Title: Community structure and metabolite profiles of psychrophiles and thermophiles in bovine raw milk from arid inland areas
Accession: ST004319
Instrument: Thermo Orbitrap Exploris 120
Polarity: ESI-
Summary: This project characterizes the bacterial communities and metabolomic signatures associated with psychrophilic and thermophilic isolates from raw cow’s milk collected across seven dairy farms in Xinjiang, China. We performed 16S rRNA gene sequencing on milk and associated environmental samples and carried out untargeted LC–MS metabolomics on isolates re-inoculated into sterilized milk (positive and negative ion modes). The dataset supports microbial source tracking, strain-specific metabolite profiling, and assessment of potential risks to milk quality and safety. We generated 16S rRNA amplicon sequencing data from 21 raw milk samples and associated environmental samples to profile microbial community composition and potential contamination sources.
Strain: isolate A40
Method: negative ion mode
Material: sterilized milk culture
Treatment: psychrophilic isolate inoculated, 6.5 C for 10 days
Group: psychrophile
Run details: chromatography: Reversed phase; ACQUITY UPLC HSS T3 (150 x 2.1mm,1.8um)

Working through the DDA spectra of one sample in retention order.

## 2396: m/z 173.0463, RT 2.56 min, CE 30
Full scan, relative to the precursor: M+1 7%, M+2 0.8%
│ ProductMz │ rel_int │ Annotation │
│ 57.0349 │ 4 │ C3H5O- │
│ 59.0141 │ 17 │ C2H3O2- │
│ 67.0557 │ 7 │ C5H7- │
│ 83.0507 │ 6 │ C5H7O- │
│ 85.0299 │ 38 │ C4H5O2- │
│ 85.0663 │ 21 │ C5H9O- │
│ 101.0249 │ 16 │ C4H5O3- │
│ 111.0457 │ 79 │ C6H7O2- │
│ 129.0200 │ 35 │ C5H5O4- │
│ 129.0564 │ 100 │ C6H9O3- │
│ 145.0514 │ 18 │ C6H9O4- │
│ 154.9481 │ 28 │  │
│ 173.0463 │ 91 │ C7H9O5- precursor │
ID: Ion formula C7H9O5-; adduct and structure open.

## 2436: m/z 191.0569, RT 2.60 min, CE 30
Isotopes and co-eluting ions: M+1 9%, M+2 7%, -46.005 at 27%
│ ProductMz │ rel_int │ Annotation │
│ 52.0271 │ 6 │  │
│ 59.0144 │ 8 │ C2H3O2- │
│ 85.0302 │ 11 │ C4H5O2- │
│ 89.0251 │ 13 │ C3H5O3- │
│ 101.0250 │ 34 │ C4H5O3- │
│ 103.0402 │ 9 │ C4H7O3- │
│ 111.0467 │ 10 │  │
│ 129.0199 │ 79 │ C5H5O4- │
│ 129.0560 │ 38 │ C6H9O3- │
│ 145.0511 │ 12 │ C6H9O4- │
│ 147.0310 │ 14 │ C5H7O5- │
│ 173.0463 │ 100 │ C7H9O5- │
│ 178.0448 │ 6 │  │
│ 191.0567 │ 65 │ C7H11O6- precursor │
ID: Ion formula C7H11O6-; adduct and structure open.

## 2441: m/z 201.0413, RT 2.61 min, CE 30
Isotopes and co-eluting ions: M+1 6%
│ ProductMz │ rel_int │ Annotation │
│ 59.0142 │ 13 │ C2H3O2- │
│ 111.0094 │ 66 │ C5H3O3- │
│ 121.0305 │ 8 │ C7H5O2- │
│ 129.0206 │ 10 │ C5H5O4- │
│ 139.1141 │ 7 │  │
│ 201.0413 │ 100 │ C8H9O6- precursor │
ID: Ion formula C8H9O6-; adduct and structure open.
Chance of each structure for C8H10O6 [M-H]-: 3-ethoxycarbonylpent-2-enedioic acid, CCOC(=O)C(=CC(=O)O)CC(=O)O, p=0.17 | other, p=0.83

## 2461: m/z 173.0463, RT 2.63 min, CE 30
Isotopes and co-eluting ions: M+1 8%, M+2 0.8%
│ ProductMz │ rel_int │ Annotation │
│ 59.0141 │ 17 │ C2H3O2- │
│ 67.0557 │ 6 │ C5H7- │
│ 83.0505 │ 6 │ C5H7O- │
│ 85.0298 │ 38 │ C4H5O2- │
│ 85.0662 │ 20 │ C5H9O- │
│ 101.0249 │ 17 │ C4H5O3- │
│ 111.0457 │ 77 │ C6H7O2- │
│ 129.0200 │ 37 │ C5H5O4- │
│ 129.0563 │ 100 │ C6H9O3- │
│ 145.0512 │ 19 │ C6H9O4- │
│ 154.9482 │ 29 │  │
│ 173.0462 │ 96 │ C7H9O5- precursor │
ID: Ion formula C7H9O5-; adduct and structure open.

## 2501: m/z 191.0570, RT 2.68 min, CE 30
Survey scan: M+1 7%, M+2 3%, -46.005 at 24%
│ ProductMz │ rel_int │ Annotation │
│ 55.0859 │ 7 │  │
│ 59.0140 │ 7 │ C2H3O2- │
│ 85.0300 │ 15 │ C4H5O2- │
│ 89.0252 │ 8 │ C3H5O3- │
│ 101.0251 │ 39 │ C4H5O3- │
│ 103.0405 │ 11 │ C4H7O3- │
│ 111.0461 │ 9 │ C6H7O2- │
│ 129.0200 │ 85 │ C5H5O4- │
│ 129.0559 │ 41 │ C6H9O3- │
│ 145.0509 │ 9 │ C6H9O4- │
│ 147.0306 │ 19 │ C5H7O5- │
│ 152.8697 │ 6 │  │
│ 173.0464 │ 100 │ C7H9O5- │
│ 191.0567 │ 74 │ C7H11O6- precursor │
ID: Ion formula C7H11O6-; adduct and structure open.

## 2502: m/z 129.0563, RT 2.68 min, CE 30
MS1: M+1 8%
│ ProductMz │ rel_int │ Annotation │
│ 59.0141 │ 77 │ C2H3O2- │
│ 78.0009 │ 38 │  │
│ 129.0561 │ 100 │ C6H9O3- precursor │
ID: Ion formula C6H9O3-; adduct and structure open.

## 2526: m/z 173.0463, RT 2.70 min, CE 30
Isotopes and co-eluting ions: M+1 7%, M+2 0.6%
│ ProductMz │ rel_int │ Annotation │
│ 59.0141 │ 17 │ C2H3O2- │
│ 67.0557 │ 6 │ C5H7- │
│ 83.0507 │ 6 │ C5H7O- │
│ 85.0299 │ 37 │ C4H5O2- │
│ 85.0663 │ 20 │ C5H9O- │
│ 101.0249 │ 15 │ C4H5O3- │
│ 111.0458 │ 78 │ C6H7O2- │
│ 129.0200 │ 37 │ C5H5O4- │
│ 129.0564 │ 100 │ C6H9O3- │
│ 145.0515 │ 17 │ C6H9O4- │
│ 154.9482 │ 30 │  │
│ 173.0463 │ 91 │ C7H9O5- precursor │
ID: Ion formula C7H9O5-; adduct and structure open.

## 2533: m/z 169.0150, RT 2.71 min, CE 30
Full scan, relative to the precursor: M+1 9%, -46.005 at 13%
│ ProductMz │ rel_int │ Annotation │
│ 71.9414 │ 45 │  │
│ 125.0254 │ 100 │ C6H5O3- │
│ 128.0565 │ 44 │  │
│ 169.0153 │ 62 │ C7H5O5- precursor │
ID: Ion formula C7H5O5-; adduct and structure open.

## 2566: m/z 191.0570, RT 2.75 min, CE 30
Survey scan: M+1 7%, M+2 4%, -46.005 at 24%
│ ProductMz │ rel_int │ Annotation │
│ 57.0349 │ 7 │ C3H5O- │
│ 59.0141 │ 8 │ C2H3O2- │
│ 85.0298 │ 15 │ C4H5O2- │
│ 89.0248 │ 15 │ C3H5O3- │
│ 101.0248 │ 34 │ C4H5O3- │
│ 129.0200 │ 100 │ C5H5O4- │
│ 129.0562 │ 47 │ C6H9O3- │
│ 146.1747 │ 6 │  │
│ 147.0308 │ 12 │ C5H7O5- │
│ 173.0464 │ 94 │ C7H9O5- │
│ 191.0565 │ 69 │ C7H11O6- precursor │
ID: Ion formula C7H11O6-; adduct and structure open.

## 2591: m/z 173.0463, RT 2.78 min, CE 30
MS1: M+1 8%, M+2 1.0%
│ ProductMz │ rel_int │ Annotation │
│ 57.0349 │ 4 │ C3H5O- │
│ 59.0141 │ 16 │ C2H3O2- │
│ 67.0556 │ 5 │ C5H7- │
│ 83.0505 │ 6 │ C5H7O- │
│ 85.0298 │ 38 │ C4H5O2- │
│ 85.0663 │ 20 │ C5H9O- │
│ 101.0249 │ 16 │ C4H5O3- │
│ 111.0457 │ 80 │ C6H7O2- │
│ 129.0200 │ 38 │ C5H5O4- │
│ 129.0563 │ 96 │ C6H9O3- │
│ 145.0513 │ 17 │ C6H9O4- │
│ 154.9482 │ 29 │  │
│ 173.0462 │ 100 │ C7H9O5- precursor │
ID: Ion formula C7H9O5-; adduct and structure open.

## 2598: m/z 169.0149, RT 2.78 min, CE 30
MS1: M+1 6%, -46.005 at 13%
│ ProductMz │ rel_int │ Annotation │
│ 40.9518 │ 24 │  │
│ 65.0490 │ 26 │  │
│ 125.0252 │ 100 │ C6H5O3- │
│ 169.0148 │ 79 │ C7H5O5- precursor │
ID: Ion formula C7H5O5-; adduct and structure open.

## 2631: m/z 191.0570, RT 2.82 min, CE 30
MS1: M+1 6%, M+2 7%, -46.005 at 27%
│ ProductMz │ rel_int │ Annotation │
│ 59.0142 │ 8 │ C2H3O2- │
│ 75.9231 │ 7 │  │
│ 85.0302 │ 18 │ C4H5O2- │
│ 89.0250 │ 8 │ C3H5O3- │
│ 101.0245 │ 36 │ C4H5O3- │
│ 103.0404 │ 10 │ C4H7O3- │
│ 129.0200 │ 86 │ C5H5O4- │
│ 129.0561 │ 43 │ C6H9O3- │
│ 147.0305 │ 13 │ C5H7O5- │
│ 173.0463 │ 100 │ C7H9O5- │
│ 191.0567 │ 66 │ C7H11O6- precursor │
ID: Ion formula C7H11O6-; adduct and structure open.

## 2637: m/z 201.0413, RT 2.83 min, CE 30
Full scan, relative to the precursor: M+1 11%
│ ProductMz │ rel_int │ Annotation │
│ 59.0142 │ 37 │ C2H3O2- │
│ 60.0226 │ 34 │  │
│ 111.0093 │ 73 │ C5H3O3- │
│ 201.0418 │ 100 │ C8H9O6- precursor │
ID: Ion formula C8H9O6-; adduct and structure open.
Chance of each structure for C8H10O6 [M-H]-: [5-(2-hydroxyethyl)-2-oxo-1,3-dioxol-4-yl]methyl acetate, CC(=O)OCc1oc(=O)oc1CCO, p=0.08 | 4-(1-acetyloxyethoxy)-4-oxobut-2-enoic acid, CC(=O)OC(C)OC(=O)C=CC(=O)O, p=0.05 | 2-acetyloxycyclobutane-1,1-dicarboxylic acid, CC(=O)OC1CCC1(C(=O)O)C(=O)O, p=0.04 | other, p=0.83

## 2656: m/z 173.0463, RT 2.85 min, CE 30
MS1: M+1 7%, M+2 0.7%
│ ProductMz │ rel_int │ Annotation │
│ 57.0348 │ 4 │ C3H5O- │
│ 59.0141 │ 18 │ C2H3O2- │
│ 67.0557 │ 6 │ C5H7- │
│ 83.0507 │ 5 │ C5H7O- │
│ 85.0299 │ 38 │ C4H5O2- │
│ 85.0662 │ 19 │ C5H9O- │
│ 101.0249 │ 17 │ C4H5O3- │
│ 111.0457 │ 80 │ C6H7O2- │
│ 129.0200 │ 38 │ C5H5O4- │
│ 129.0563 │ 100 │ C6H9O3- │
│ 145.0515 │ 16 │ C6H9O4- │
│ 154.9481 │ 29 │  │
│ 173.0463 │ 92 │ C7H9O5- precursor │
ID: Ion formula C7H9O5-; adduct and structure open.

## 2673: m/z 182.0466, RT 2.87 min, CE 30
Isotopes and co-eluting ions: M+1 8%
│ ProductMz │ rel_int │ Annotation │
│ 83.1146 │ 23 │  │
│ 136.8565 │ 24 │  │
│ 138.0571 │ 100 │ C7H8NO2- │
│ 144.1240 │ 24 │  │
ID: Likely formula C8H9NO4 ([M-H]-, ion C8H8NO4-).
Chance of each structure for C8H9NO4 [M-H]-: Dihydroxyphenylglycine, NC(C(=O)O)c1cc(O)cc(O)c1, p=0.30 | other, p=0.70

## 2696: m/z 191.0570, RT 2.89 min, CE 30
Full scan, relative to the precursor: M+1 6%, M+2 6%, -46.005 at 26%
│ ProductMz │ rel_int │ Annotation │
│ 78.8725 │ 5 │  │
│ 85.0300 │ 13 │ C4H5O2- │
│ 101.0247 │ 36 │ C4H5O3- │
│ 103.0408 │ 6 │ C4H7O3- │
│ 111.0464 │ 10 │ C6H7O2- │
│ 129.0200 │ 80 │ C5H5O4- │
│ 129.0567 │ 28 │ C6H9O3- │
│ 145.0514 │ 7 │ C6H9O4- │
│ 147.0315 │ 9 │  │
│ 173.0462 │ 100 │ C7H9O5- │
│ 191.0566 │ 43 │ C7H11O6- precursor │
ID: Ion formula C7H11O6-; adduct and structure open.

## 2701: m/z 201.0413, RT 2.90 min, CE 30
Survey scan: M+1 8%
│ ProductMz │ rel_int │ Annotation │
│ 47.9138 │ 5 │  │
│ 59.0142 │ 13 │ C2H3O2- │
│ 96.9818 │ 6 │  │
│ 97.0306 │ 6 │ C5H5O2- │
│ 111.0093 │ 76 │ C5H3O3- │
│ 129.0195 │ 10 │ C5H5O4- │
│ 201.0412 │ 100 │ C8H9O6- precursor │
ID: Ion formula C8H9O6-; adduct and structure open.
Chance of each structure for C8H10O6 [M-H]-: 3-ethoxycarbonylpent-2-enedioic acid, CCOC(=O)C(=CC(=O)O)CC(=O)O, p=0.17 | other, p=0.83

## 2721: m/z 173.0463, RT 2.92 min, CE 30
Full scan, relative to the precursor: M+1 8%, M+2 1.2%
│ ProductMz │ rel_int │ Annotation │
│ 57.0348 │ 5 │ C3H5O- │
│ 59.0141 │ 16 │ C2H3O2- │
│ 67.0558 │ 5 │ C5H7- │
│ 83.0505 │ 6 │ C5H7O- │
│ 85.0299 │ 38 │ C4H5O2- │
│ 85.0663 │ 19 │ C5H9O- │
│ 101.0249 │ 15 │ C4H5O3- │
│ 111.0457 │ 76 │ C6H7O2- │
│ 129.0200 │ 37 │ C5H5O4- │
│ 129.0563 │ 100 │ C6H9O3- │
│ 145.0513 │ 17 │ C6H9O4- │
│ 154.9481 │ 27 │  │
│ 173.0463 │ 86 │ C7H9O5- precursor │
ID: Ion formula C7H9O5-; adduct and structure open.

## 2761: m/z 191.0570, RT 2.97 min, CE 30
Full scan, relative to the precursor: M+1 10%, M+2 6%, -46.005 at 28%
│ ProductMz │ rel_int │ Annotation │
│ 85.0300 │ 18 │ C4H5O2- │
│ 89.0248 │ 11 │ C3H5O3- │
│ 101.0248 │ 40 │ C4H5O3- │
│ 103.0403 │ 11 │ C4H7O3- │
│ 129.0198 │ 77 │ C5H5O4- │
│ 129.0562 │ 43 │ C6H9O3- │
│ 147.0305 │ 7 │ C5H7O5- │
│ 173.0464 │ 100 │ C7H9O5- │
│ 191.0569 │ 66 │ C7H11O6- precursor │
ID: Ion formula C7H11O6-; adduct and structure open.

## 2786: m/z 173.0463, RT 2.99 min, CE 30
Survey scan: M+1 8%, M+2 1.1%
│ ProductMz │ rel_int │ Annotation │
│ 57.0348 │ 5 │ C3H5O- │
│ 59.0141 │ 18 │ C2H3O2- │
│ 67.0556 │ 7 │ C5H7- │
│ 83.0504 │ 6 │ C5H7O- │
│ 85.0299 │ 40 │ C4H5O2- │
│ 85.0662 │ 22 │ C5H9O- │
│ 101.0249 │ 17 │ C4H5O3- │
│ 111.0457 │ 76 │ C6H7O2- │
│ 129.0200 │ 38 │ C5H5O4- │
│ 129.0563 │ 100 │ C6H9O3- │
│ 145.0513 │ 18 │ C6H9O4- │
│ 154.9480 │ 25 │  │
│ 173.0462 │ 98 │ C7H9O5- precursor │
ID: Ion formula C7H9O5-; adduct and structure open.

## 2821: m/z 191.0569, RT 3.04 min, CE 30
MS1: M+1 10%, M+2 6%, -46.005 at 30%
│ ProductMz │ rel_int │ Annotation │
│ 59.9229 │ 8 │  │
│ 85.0298 │ 18 │ C4H5O2- │
│ 95.0505 │ 8 │ C6H7O- │
│ 101.0250 │ 40 │ C4H5O3- │
│ 102.9497 │ 10 │  │
│ 103.0409 │ 18 │ C4H7O3- │
│ 129.0198 │ 98 │ C5H5O4- │
│ 129.0563 │ 37 │ C6H9O3- │
│ 145.0517 │ 11 │ C6H9O4- │
│ 147.0305 │ 17 │ C5H7O5- │
│ 173.0462 │ 100 │ C7H9O5- │
│ 191.0567 │ 84 │ C7H11O6- precursor │
ID: Ion formula C7H11O6-; adduct and structure open.

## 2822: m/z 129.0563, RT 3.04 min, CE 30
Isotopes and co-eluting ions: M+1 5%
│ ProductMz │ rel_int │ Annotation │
│ 40.0631 │ 42 │  │
│ 57.0348 │ 61 │ C3H5O- │
│ 59.0142 │ 100 │ C2H3O2- │
│ 85.0662 │ 51 │ C5H9O- │
│ 129.0557 │ 79 │ C6H9O3- precursor │
ID: Ion formula C6H9O3-; adduct and structure open.

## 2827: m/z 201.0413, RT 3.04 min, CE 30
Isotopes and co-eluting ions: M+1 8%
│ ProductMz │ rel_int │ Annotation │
│ 91.8787 │ 28 │  │
│ 111.0093 │ 79 │ C5H3O3- │
│ 117.0369 │ 29 │  │
│ 129.0195 │ 40 │ C5H5O4- │
│ 201.0419 │ 100 │ C8H9O6- precursor │
ID: Ion formula C8H9O6-; adduct and structure open.

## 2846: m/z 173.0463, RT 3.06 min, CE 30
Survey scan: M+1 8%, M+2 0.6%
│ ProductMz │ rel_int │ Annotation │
│ 57.0348 │ 5 │ C3H5O- │
│ 59.0141 │ 19 │ C2H3O2- │
│ 67.0557 │ 7 │ C5H7- │
│ 83.0505 │ 6 │ C5H7O- │
│ 85.0299 │ 38 │ C4H5O2- │
│ 85.0662 │ 20 │ C5H9O- │
│ 101.0249 │ 18 │ C4H5O3- │
│ 111.0457 │ 79 │ C6H7O2- │
│ 129.0200 │ 40 │ C5H5O4- │
│ 129.0563 │ 100 │ C6H9O3- │
│ 145.0513 │ 17 │ C6H9O4- │
│ 154.9481 │ 27 │  │
│ 173.0462 │ 97 │ C7H9O5- precursor │
ID: Ion formula C7H9O5-; adduct and structure open.

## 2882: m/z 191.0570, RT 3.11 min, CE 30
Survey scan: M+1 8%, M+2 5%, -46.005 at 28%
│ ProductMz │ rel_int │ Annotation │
│ 102.9491 │ 33 │  │
│ 129.0201 │ 82 │ C5H5O4- │
│ 164.8146 │ 34 │  │
│ 173.0464 │ 100 │ C7H9O5- │
│ 191.0592 │ 42 │  │
ID: Ion formula C7H11O6-; adduct and structure open.

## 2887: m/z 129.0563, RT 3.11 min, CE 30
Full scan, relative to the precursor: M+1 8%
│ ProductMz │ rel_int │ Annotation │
│ 46.9746 │ 36 │  │
│ 59.0138 │ 47 │ C2H3O2- │
│ 85.0668 │ 54 │ C5H9O- │
│ 117.0519 │ 36 │  │
│ 129.0566 │ 100 │ C6H9O3- precursor │
ID: Ion formula C6H9O3-; adduct and structure open.

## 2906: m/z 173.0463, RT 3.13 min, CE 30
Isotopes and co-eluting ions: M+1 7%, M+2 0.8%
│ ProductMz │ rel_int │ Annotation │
│ 59.0141 │ 17 │ C2H3O2- │
│ 67.0556 │ 6 │ C5H7- │
│ 83.0506 │ 5 │ C5H7O- │
│ 85.0299 │ 38 │ C4H5O2- │
│ 85.0663 │ 21 │ C5H9O- │
│ 101.0249 │ 16 │ C4H5O3- │
│ 111.0457 │ 76 │ C6H7O2- │
│ 129.0200 │ 39 │ C5H5O4- │
│ 129.0564 │ 100 │ C6H9O3- │
│ 145.0512 │ 17 │ C6H9O4- │
│ 154.9481 │ 26 │  │
│ 173.0462 │ 88 │ C7H9O5- precursor │
ID: Ion formula C7H9O5-; adduct and structure open.

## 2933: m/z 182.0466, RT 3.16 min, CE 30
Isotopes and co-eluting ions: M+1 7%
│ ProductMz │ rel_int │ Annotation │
│ 75.9490 │ 17 │  │
│ 80.9216 │ 18 │  │
│ 138.0569 │ 100 │ C7H8NO2- │
│ 182.0472 │ 25 │ C8H8NO4- precursor │
ID: Likely formula C8H9NO4 ([M-H]-, ion C8H8NO4-).
Chance of each structure for C8H9NO4 [M-H]-: Dihydroxyphenylglycine, NC(C(=O)O)c1cc(O)cc(O)c1, p=0.30 | other, p=0.70

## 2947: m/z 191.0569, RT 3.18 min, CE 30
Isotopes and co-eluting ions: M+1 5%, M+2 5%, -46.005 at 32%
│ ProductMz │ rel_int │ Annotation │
│ 101.0251 │ 55 │ C4H5O3- │
│ 129.0201 │ 100 │ C5H5O4- │
│ 173.0459 │ 89 │ C7H9O5- │
│ 191.0560 │ 41 │ C7H11O6- precursor │
ID: Ion formula C7H11O6-; adduct and structure open.

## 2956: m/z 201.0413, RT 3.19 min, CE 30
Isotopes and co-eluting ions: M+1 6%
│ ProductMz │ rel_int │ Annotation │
│ 59.0141 │ 13 │ C2H3O2- │
│ 111.0092 │ 65 │ C5H3O3- │
│ 121.0304 │ 12 │ C7H5O2- │
│ 129.0196 │ 10 │ C5H5O4- │
│ 139.1143 │ 6 │  │
│ 201.0410 │ 100 │ C8H9O6- precursor │
ID: Ion formula C8H9O6-; adduct and structure open.
Chance of each structure for C8H10O6 [M-H]-: 3-ethoxycarbonylpent-2-enedioic acid, CCOC(=O)C(=CC(=O)O)CC(=O)O, p=0.17 | other, p=0.83

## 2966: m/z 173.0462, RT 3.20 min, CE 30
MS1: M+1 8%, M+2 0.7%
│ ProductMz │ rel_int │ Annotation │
│ 57.0347 │ 4 │ C3H5O- │
│ 59.0141 │ 17 │ C2H3O2- │
│ 67.0556 │ 7 │ C5H7- │
│ 83.0507 │ 6 │ C5H7O- │
│ 85.0299 │ 38 │ C4H5O2- │
│ 85.0663 │ 21 │ C5H9O- │
│ 101.0249 │ 18 │ C4H5O3- │
│ 111.0457 │ 81 │ C6H7O2- │
│ 129.0199 │ 35 │ C5H5O4- │
│ 129.0563 │ 100 │ C6H9O3- │
│ 145.0512 │ 18 │ C6H9O4- │
│ 154.9480 │ 25 │  │
│ 173.0462 │ 96 │ C7H9O5- precursor │
ID: Ion formula C7H9O5-; adduct and structure open.

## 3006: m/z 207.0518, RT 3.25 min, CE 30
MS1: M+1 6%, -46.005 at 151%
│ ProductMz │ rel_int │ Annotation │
│ 59.0146 │ 47 │ C2H3O2- │
│ 61.0190 │ 44 │  │
│ 73.0300 │ 71 │ C3H5O2- │
│ 156.0794 │ 38 │  │
│ 161.0465 │ 100 │ C6H9O5- │
ID: Ion formula C7H11O7-; adduct and structure open.

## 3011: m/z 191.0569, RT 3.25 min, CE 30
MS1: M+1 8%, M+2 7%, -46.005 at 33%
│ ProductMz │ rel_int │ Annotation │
│ 57.0487 │ 7 │  │
│ 59.0142 │ 9 │ C2H3O2- │
│ 85.0302 │ 17 │ C4H5O2- │
│ 89.0251 │ 10 │ C3H5O3- │
│ 98.0303 │ 8 │  │
│ 101.0245 │ 39 │ C4H5O3- │
│ 103.0404 │ 8 │ C4H7O3- │
│ 129.0197 │ 82 │ C5H5O4- │
│ 129.0564 │ 44 │ C6H9O3- │
│ 145.0520 │ 12 │  │
│ 147.0303 │ 19 │ C5H7O5- │
│ 173.0462 │ 100 │ C7H9O5- │
│ 191.0569 │ 70 │ C7H11O6- precursor │
ID: Ion formula C7H11O6-; adduct and structure open.
